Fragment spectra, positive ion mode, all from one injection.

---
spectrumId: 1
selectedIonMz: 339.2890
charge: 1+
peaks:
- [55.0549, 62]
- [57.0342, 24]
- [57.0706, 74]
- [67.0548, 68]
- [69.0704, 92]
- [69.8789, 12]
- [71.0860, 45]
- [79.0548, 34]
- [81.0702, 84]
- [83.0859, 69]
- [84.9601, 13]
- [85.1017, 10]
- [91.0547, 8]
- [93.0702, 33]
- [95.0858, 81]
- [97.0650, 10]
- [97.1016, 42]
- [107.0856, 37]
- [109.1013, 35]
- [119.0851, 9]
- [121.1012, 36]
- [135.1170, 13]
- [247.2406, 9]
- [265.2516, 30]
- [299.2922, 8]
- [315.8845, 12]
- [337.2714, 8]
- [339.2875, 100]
Unknown. Observed at 7.2 min.

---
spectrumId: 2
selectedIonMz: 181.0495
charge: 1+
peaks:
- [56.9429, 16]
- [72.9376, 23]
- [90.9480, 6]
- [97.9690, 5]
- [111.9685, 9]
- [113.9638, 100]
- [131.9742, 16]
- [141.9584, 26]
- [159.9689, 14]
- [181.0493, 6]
Unassigned. Observed at 6.5 min.

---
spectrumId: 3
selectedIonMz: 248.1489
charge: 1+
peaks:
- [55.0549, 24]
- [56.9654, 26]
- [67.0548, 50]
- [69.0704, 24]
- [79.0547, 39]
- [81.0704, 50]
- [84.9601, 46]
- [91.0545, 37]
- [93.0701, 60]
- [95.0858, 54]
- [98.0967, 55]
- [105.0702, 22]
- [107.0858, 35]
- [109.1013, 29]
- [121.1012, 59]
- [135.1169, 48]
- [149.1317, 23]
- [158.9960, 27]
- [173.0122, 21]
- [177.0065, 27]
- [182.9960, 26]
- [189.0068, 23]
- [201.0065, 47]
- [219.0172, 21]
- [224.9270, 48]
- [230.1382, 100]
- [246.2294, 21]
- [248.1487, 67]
Fragment formulas: 230.1382 C11H20NO4+, 98.0967 C6H12N+, 95.0858 C7H11+, 93.0701 C7H9+. Ion formula probably C11H22NO5+. Observed at 6.8 min.

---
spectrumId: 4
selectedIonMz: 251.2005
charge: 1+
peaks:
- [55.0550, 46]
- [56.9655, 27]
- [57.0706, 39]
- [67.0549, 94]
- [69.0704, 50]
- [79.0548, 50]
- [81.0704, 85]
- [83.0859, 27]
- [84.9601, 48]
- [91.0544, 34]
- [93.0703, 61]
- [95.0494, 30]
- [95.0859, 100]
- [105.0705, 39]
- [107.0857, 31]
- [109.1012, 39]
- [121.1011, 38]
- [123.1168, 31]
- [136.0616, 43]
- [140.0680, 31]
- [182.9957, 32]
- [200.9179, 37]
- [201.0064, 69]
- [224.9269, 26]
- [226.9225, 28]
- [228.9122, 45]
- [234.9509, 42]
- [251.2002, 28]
Assigned ions: 95.0859 C7H11+, 81.0704 C6H9+, 67.0549 C5H7+. Ion formula C16H27O2+; adduct and structure open. Observed at 7.4 min.
Structure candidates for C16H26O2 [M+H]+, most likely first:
0.10 Sclareolide, CC1(C)CCCC2(C)C1CCC1(C)OC(=O)CC12
0.90 not listed

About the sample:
Organism: Mus musculus
Instrument: Q Exactive Plus
Method: C8 column, positive mode, Q Exactive Plus
Health: acute Chagas disease
Time: 17 days after infection
Strain: C3H/HeJ
Material: oesophagus
Treatment: infected, benznidazole
Dataset: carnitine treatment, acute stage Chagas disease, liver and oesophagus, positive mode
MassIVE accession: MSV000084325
